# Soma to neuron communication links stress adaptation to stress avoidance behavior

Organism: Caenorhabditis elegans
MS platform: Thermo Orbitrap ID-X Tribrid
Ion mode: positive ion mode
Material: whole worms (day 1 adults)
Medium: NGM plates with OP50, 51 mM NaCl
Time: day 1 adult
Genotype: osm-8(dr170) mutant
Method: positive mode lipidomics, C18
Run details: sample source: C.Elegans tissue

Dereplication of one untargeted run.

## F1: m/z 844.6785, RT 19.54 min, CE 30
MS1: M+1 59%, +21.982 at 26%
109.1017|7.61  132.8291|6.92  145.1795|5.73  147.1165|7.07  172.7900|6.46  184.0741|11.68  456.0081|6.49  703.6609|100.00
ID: The ion is C48H95NO8P+. Confidence 1.00.
Fragment ions: m/z 109.1017 C8H13+ | m/z 147.1165 C11H15+ | m/z 703.6609 C46H87O4+ loss of C2H8NO4P

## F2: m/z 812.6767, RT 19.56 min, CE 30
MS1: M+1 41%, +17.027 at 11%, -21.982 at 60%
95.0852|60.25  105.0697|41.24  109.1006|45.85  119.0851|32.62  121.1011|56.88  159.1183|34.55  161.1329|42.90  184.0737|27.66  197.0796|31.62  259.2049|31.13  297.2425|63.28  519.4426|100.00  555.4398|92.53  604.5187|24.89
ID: The ion is C51H90NO6+. Likely class: Glycerolipids. Confidence 1.00.
Fragment ions: m/z 95.0852 C7H11+ | m/z 105.0697 C8H9+ | m/z 109.1006 C8H13+ | m/z 119.0851 C9H11+ | m/z 121.1011 C9H13+ | m/z 161.1329 C12H17+ | m/z 184.0737 C9H12O4+• | m/z 197.0796 C10H13O4+ | m/z 259.2049 C18H27O+ | m/z 297.2425 C18H33O3+ | m/z 519.4426 C36H57NO+• | m/z 555.4398 C36H59O4+ | m/z 604.5187 C42H68O2+•

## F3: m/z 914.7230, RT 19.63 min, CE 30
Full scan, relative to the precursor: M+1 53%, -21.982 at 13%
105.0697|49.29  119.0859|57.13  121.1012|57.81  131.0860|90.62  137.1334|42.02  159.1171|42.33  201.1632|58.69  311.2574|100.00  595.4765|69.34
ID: C59H96NO6+; most likely C59H92O6 as [M+NH4]+. No structure assigned. Confidence 0.97.
Fragment ions: m/z 105.0697 C8H9+ | m/z 119.0859 C9H11+ | m/z 121.1012 C9H13+ | m/z 131.0860 C10H11+ | m/z 159.1171 C12H15+ | m/z 201.1632 C15H21+ | m/z 311.2574 C19H35O3+

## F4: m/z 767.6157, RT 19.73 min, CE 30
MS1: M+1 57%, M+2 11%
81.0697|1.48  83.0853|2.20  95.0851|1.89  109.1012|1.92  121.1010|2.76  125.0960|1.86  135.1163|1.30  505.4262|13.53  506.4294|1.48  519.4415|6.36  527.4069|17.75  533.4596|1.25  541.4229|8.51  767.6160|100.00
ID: C47H84NaO6+; most likely C47H84O6 as [M+Na]+. No structure assigned. Confidence 0.98.
Fragment ions: m/z 81.0697 C6H9+ | m/z 83.0853 C6H11+ | m/z 95.0851 C7H11+ | m/z 109.1012 C8H13+ | m/z 121.1010 C9H13+ | m/z 125.0960 C8H13O+ | m/z 135.1163 C10H15+ | m/z 519.4415 C33H59O4+ | m/z 527.4069 C32H56NaO4+ | m/z 767.6160 C47H84NaO6+ precursor

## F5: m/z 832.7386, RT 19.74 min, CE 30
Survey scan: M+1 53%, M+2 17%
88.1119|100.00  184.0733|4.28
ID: The ion is C52H98NO6+. Confidence 0.90.

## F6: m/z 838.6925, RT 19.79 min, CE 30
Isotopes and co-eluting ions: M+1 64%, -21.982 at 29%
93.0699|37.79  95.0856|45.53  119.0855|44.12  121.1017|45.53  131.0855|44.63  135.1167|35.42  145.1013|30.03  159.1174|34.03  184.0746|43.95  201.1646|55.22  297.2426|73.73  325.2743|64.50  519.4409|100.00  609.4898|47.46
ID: Level 3: TG 50:7 | C53H88O6 | [M+NH4]+. Sum composition; the individual chains are not resolved.
Fragment ions: m/z 93.0699 C7H9+ | m/z 95.0856 C7H11+ | m/z 119.0855 C9H11+ | m/z 121.1017 C9H13+ | m/z 131.0855 C10H11+ | m/z 135.1167 C10H15+ | m/z 145.1013 C11H13+ | m/z 159.1174 C12H15+ | m/z 297.2426 C18H33O3+ | m/z 519.4409 C33H59O4+

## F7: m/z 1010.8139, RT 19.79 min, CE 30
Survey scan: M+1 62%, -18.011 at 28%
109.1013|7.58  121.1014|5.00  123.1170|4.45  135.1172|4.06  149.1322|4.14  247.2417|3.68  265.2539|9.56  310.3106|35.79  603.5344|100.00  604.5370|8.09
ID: C59H113NO9P+; most likely C59H112NO9P as [M+H]+. No structure assigned. Confidence 0.94.
Fragment ions: m/z 109.1013 C8H13+ | m/z 121.1014 C9H13+ | m/z 123.1170 C9H15+ | m/z 135.1172 C10H15+ | m/z 149.1322 C11H17+ | m/z 310.3106 C20H40NO+ | m/z 603.5344 C39H71O4+
Possible structures for C59H112NO9P [M+H]+ (probability): CCCCCCCCC=CCCCCCCCC(=O)OCC(COP(=O)(O)OCCNC(=O)CCCCCCCCCCCCCCCCC)OC(=O)CCCCCCCC=CCCCCCCCC, p=44% | not listed, p=56%

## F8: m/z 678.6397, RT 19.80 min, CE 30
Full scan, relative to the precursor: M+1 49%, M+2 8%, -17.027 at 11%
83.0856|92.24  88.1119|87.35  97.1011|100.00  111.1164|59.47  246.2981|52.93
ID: Ion formula probably C43H84NO4+. Confidence 0.85.
Fragment ions: m/z 83.0856 C6H11+ | m/z 88.1119 C5H14N+ | m/z 97.1011 C7H13+ | m/z 111.1164 C8H15+

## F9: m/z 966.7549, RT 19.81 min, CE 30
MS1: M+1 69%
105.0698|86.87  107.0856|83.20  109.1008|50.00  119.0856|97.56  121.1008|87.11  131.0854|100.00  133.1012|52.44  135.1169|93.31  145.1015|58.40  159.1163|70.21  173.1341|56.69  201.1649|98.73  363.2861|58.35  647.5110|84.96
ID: The ion is C63H100NO6+. Likely class: Glycerolipids. Confidence 0.97.
Fragment ions: m/z 105.0698 C8H9+ | m/z 107.0856 C8H11+ | m/z 109.1008 C8H13+ | m/z 119.0856 C9H11+ | m/z 121.1008 C9H13+ | m/z 131.0854 C10H11+ | m/z 133.1012 C10H13+ | m/z 135.1169 C10H15+ | m/z 145.1015 C11H13+ | m/z 159.1163 C12H15+ | m/z 647.5110 C39H69NO6+•

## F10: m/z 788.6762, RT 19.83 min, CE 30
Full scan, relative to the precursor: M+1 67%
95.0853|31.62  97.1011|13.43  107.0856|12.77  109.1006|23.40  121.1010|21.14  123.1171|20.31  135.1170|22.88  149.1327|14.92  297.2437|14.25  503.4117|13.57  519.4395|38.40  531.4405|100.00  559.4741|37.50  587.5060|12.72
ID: Level 3: TG 46:4 | C49H86O6 | [M+NH4]+. Sum composition; the individual chains are not resolved.
Fragment ions: m/z 95.0853 C7H11+ | m/z 97.1011 C7H13+ | m/z 107.0856 C8H11+ | m/z 109.1006 C8H13+ | m/z 121.1010 C9H13+ | m/z 123.1171 C9H15+ | m/z 135.1170 C10H15+ | m/z 149.1327 C11H17+ | m/z 297.2437 C21H31N+• | m/z 519.4395 C33H59O4+ | m/z 531.4405 C34H59O4+

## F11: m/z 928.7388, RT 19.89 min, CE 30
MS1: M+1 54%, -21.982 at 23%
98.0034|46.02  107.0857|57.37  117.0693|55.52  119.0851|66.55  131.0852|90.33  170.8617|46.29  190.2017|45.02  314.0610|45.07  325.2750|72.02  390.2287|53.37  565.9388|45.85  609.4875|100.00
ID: The ion is C60H98NO6+. Confidence 1.00.
Fragment ions: m/z 107.0857 C8H11+ | m/z 117.0693 C9H9+ | m/z 119.0851 C9H11+ | m/z 131.0852 C10H11+ | m/z 325.2750 C23H35N+• | m/z 609.4875 C40H65O4+

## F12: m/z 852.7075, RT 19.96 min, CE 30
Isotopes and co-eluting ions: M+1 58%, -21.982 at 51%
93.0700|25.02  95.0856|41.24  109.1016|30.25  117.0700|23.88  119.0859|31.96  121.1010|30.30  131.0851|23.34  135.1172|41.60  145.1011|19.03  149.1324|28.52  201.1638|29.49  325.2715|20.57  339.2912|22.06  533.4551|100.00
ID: The ion is C54H94NO6+. Confidence 0.99.
Fragment ions: m/z 93.0700 C7H9+ | m/z 95.0856 C7H11+ | m/z 109.1016 C8H13+ | m/z 117.0700 C9H9+ | m/z 119.0859 C9H11+ | m/z 121.1010 C9H13+ | m/z 131.0851 C10H11+ | m/z 135.1172 C10H15+ | m/z 145.1011 C11H13+ | m/z 149.1324 C11H17+ | m/z 201.1638 C15H21+ | m/z 339.2912 C24H37N+• | m/z 533.4551 C34H61O4+

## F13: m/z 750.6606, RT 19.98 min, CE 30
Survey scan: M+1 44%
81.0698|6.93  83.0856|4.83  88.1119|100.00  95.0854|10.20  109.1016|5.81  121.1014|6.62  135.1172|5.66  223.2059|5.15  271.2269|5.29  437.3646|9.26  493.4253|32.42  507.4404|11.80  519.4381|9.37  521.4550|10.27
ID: The ion is C46H88NO6+. Likely class: Glycerolipids. Confidence 0.98.
Fragment ions: m/z 81.0698 C6H9+ | m/z 83.0856 C6H11+ | m/z 95.0854 C7H11+ | m/z 109.1016 C8H13+ | m/z 121.1014 C9H13+ | m/z 135.1172 C10H15+ | m/z 223.2059 C15H27O+ | m/z 271.2269 C16H31O3+ | m/z 493.4253 C31H57O4+ | m/z 507.4404 C32H59O4+ | m/z 521.4550 C33H61O4+

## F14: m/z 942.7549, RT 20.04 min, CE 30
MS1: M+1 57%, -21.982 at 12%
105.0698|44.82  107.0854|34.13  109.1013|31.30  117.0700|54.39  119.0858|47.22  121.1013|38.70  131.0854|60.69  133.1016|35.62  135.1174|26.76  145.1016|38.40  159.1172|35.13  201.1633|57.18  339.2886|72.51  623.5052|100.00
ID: The ion is C61H100NO6+. Likely class: Glycerolipids. Confidence 1.00.
Fragment ions: m/z 105.0698 C8H9+ | m/z 107.0854 C8H11+ | m/z 109.1013 C8H13+ | m/z 117.0700 C9H9+ | m/z 119.0858 C9H11+ | m/z 121.1013 C9H13+ | m/z 131.0854 C10H11+ | m/z 133.1016 C10H13+ | m/z 135.1174 C10H15+ | m/z 145.1016 C11H13+ | m/z 159.1172 C12H15+ | m/z 201.1633 C15H21+ | m/z 339.2886 C21H39O3+ | m/z 623.5052 C44H65NO+•

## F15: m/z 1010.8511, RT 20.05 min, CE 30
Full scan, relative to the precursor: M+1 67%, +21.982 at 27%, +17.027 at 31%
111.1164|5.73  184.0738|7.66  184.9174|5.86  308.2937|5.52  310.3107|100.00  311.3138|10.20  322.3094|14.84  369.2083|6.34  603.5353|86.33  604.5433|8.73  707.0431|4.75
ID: The ion is C60H117NO8P+. Confidence 0.91.
Fragment ions: m/z 111.1164 C8H15+ | m/z 184.0738 C5H15NO4P+ | m/z 308.2937 C20H38NO+ | m/z 310.3107 C20H40NO+ | m/z 322.3094 C21H40NO+ | m/z 603.5353 C39H71O4+ | m/z 604.5433 C35H75NO4P+

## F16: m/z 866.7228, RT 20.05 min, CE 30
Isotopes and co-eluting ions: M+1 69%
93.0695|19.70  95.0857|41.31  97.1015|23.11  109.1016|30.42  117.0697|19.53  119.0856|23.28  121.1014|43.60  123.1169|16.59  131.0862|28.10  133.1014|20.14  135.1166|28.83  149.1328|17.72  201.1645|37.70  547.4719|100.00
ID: C55H96NO6+; most likely C55H92O6 as [M+NH4]+. No structure assigned. Likely class: Glycerolipids. Confidence 0.94.
Fragment ions: m/z 93.0695 C7H9+ | m/z 95.0857 C7H11+ | m/z 97.1015 C7H13+ | m/z 109.1016 C8H13+ | m/z 117.0697 C9H9+ | m/z 119.0856 C9H11+ | m/z 121.1014 C9H13+ | m/z 123.1169 C9H15+ | m/z 131.0862 C10H11+ | m/z 133.1014 C10H13+ | m/z 135.1166 C10H15+ | m/z 149.1328 C11H17+ | m/z 547.4719 C35H63O4+

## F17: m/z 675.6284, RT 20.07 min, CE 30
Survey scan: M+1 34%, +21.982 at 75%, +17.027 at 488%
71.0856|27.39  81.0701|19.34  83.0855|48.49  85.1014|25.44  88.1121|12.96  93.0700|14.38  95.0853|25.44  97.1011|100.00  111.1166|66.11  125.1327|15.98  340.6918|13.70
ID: Ion formula probably C44H83O4+. Confidence 0.55.
Fragment ions: m/z 71.0856 C5H11+ | m/z 81.0701 C6H9+ | m/z 83.0855 C6H11+ | m/z 85.1014 C6H13+ | m/z 93.0700 C7H9+ | m/z 95.0853 C7H11+ | m/z 97.1011 C7H13+ | m/z 111.1166 C8H15+ | m/z 125.1327 C9H17+

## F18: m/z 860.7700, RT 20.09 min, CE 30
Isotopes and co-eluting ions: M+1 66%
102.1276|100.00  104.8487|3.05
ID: The ion is C54H102NO6+. Confidence 0.94.

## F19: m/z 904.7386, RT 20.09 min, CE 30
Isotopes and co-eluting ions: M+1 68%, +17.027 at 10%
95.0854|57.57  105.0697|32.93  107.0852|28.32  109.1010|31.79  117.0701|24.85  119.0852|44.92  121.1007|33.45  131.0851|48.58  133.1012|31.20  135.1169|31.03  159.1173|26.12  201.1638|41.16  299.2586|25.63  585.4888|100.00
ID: The ion is C58H98NO6+. Likely class: Glycerolipids. Confidence 1.00.
Fragment ions: m/z 95.0854 C7H11+ | m/z 105.0697 C8H9+ | m/z 107.0852 C8H11+ | m/z 109.1010 C8H13+ | m/z 117.0701 C9H9+ | m/z 119.0852 C9H11+ | m/z 121.1007 C9H13+ | m/z 131.0851 C10H11+ | m/z 133.1012 C10H13+ | m/z 135.1169 C10H15+ | m/z 159.1173 C12H15+ | m/z 201.1638 C15H21+ | m/z 299.2586 C18H35O3+ | m/z 585.4888 C41H63NO+•

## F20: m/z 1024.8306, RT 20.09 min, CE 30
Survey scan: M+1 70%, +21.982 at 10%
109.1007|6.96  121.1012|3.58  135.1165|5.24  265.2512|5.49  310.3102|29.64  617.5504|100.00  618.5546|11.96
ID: C60H115NO9P+; most likely C60H114NO9P as [M+H]+. No structure assigned. Likely class: Glycerophospholipids. Confidence 0.96.
Fragment ions: m/z 109.1007 C8H13+ | m/z 135.1165 C10H15+ | m/z 310.3102 C20H40NO+ | m/z 617.5504 C40H73O4+
Possible structures for C60H114NO9P [M+H]+ (probability): CCCCCCCCC=CCCCCCCCC(=O)OC(COC(=O)CCCCCCCC=CCCCCCCCCC)COP(=O)(O)OCCNC(=O)CCCCCCCCCCCCCCCCC (in silico), p=6% | CCCCCCCCC=CCCCCCCCC(=O)OCC(COP(=O)(O)OCCNC(=O)CCCCCCCCCCCCCCCCC)OC(=O)CCCCCCCC=CCCCCCCCCC (in silico), p=5% | not listed, p=89%
